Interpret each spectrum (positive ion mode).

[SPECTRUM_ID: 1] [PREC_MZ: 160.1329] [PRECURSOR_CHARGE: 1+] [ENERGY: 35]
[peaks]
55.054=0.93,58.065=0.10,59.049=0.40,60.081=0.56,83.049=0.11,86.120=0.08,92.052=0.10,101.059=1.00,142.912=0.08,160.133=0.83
Composition C8H18NO2+; not identified further. RT 5.4 min.

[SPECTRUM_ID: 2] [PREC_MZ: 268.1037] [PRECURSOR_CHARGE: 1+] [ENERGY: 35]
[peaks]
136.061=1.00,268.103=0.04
Composition C10H14N5O4+; not identified further. RT 5.4 min.
Structure candidates for C10H13N5O4 [M+H]+, most likely first: 2-(hydroxymethyl)-5-(2-imino-1H-purin-9-yl)oxolane-3,4-diol, N=c1nc2c(c[nH]1)ncn2C1OC(CO)C(O)C1O, p=0.27 | 2-(6-aminopurin-9-yl)-5-methoxyoxolane-3,4-diol, COC1OC(n2cnc3c(N)ncnc32)C(O)C1O, p=0.10 | Adenosine, Nc1ncnc2c1ncn2C1OC(CO)C(O)C1O, p=0.09 | Nc1nncc2c1ncn2C1OC(CO)C(O)C1O, p=0.05 | other, p=0.49

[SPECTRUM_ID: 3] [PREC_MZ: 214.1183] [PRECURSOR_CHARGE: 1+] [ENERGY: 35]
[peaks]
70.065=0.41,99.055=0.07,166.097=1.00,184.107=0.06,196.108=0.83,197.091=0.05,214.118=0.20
Main product ions: 196.108 C9H14N3O2+, 166.097 C8H12N3O+. C9H16N3O3+; most likely C9H15N3O3 as [M+H]+. No structure assigned. RT 5.4 min.

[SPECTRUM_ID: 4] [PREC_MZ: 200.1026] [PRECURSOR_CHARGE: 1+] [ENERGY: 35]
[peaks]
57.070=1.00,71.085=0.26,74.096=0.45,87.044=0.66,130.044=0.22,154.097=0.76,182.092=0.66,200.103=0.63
Composition C8H14N3O3+; not identified further. RT 5.4 min.

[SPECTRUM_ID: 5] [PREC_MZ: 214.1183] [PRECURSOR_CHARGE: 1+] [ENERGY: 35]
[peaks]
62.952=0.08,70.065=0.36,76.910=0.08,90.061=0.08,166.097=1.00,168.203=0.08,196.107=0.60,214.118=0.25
C9H16N3O3+; most likely C9H15N3O3 as [M+H]+. No structure assigned. RT 5.4 min.

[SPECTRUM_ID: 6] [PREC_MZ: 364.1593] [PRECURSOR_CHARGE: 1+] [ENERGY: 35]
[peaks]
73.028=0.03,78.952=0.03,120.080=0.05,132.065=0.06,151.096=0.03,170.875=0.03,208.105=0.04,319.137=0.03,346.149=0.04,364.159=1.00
Level 4: C15H26NO9+. RT 5.4 min.

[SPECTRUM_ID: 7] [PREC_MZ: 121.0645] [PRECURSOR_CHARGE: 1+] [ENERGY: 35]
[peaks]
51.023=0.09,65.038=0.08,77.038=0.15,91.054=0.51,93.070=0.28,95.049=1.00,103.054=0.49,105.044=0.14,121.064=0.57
Composition C8H9O+; not identified further. RT 5.4 min.

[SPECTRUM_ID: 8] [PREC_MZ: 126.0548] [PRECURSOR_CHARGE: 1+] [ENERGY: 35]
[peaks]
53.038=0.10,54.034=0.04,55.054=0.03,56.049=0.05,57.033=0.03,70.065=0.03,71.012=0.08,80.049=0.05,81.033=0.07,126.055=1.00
C6H8NO2+; most likely C6H7NO2 as [M+H]+. No structure assigned. RT 5.4 min.
Structure candidates for C6H7NO2 [M+H]+, most likely first: 2-methyl-4H-1,4-oxazepin-5-one, CC1=CNC(=O)C=CO1, p=0.06 | Cc1occc(=O)c1N (in silico), p=0.04 | Cc1c(N)occc1=O (in silico), p=0.03 | other, p=0.87

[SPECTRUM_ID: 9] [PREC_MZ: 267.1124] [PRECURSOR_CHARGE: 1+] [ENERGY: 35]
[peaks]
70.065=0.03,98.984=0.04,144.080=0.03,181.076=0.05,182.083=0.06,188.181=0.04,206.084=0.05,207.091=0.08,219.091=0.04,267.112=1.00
Peaks explained: 219.091 C15H11N2+, 207.091 C14H11N2+, 181.076 C12H9N2+, 144.080 C10H10N+. C16H15N2O2+; most likely C16H14N2O2 as [M+H]+. No structure assigned. RT 5.3 min.

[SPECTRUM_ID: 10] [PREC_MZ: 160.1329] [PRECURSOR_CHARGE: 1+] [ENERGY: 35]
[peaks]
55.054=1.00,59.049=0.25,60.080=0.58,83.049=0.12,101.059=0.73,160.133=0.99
Composition C8H18NO2+; not identified further. RT 5.4 min.

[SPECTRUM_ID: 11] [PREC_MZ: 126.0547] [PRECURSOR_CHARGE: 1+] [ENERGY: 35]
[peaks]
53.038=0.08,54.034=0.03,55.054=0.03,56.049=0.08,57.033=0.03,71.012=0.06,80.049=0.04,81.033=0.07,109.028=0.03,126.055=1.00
Fragment formulas: 81.033 C5H5O+, 80.049 C5H6N+, 71.012 C3H3O2+, 56.049 C3H6N+, 54.034 C3H4N+, 53.038 C4H5+. Composition C6H8NO2+; not identified further. RT 5.4 min.

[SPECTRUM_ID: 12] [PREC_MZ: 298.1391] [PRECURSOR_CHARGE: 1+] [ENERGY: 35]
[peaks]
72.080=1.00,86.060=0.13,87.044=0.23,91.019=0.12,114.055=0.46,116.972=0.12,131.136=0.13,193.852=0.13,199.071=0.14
Fragment formulas: 199.071 C8H11N2O4+, 114.055 C5H8NO2+, 87.044 C4H7O2+, 72.080 C4H10N+. Composition C13H20N3O5+; not identified further. RT 5.4 min.

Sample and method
Organism: Homo sapiens
Acquired on: Obitrap ID-X Tribrid
Time: 790 days post-mortem
Decomposition stage: Skeletonised
Method: HILIC, positive ESI, metabolomics
Clinical group: deceased body donor
Material: tibial bone
Project: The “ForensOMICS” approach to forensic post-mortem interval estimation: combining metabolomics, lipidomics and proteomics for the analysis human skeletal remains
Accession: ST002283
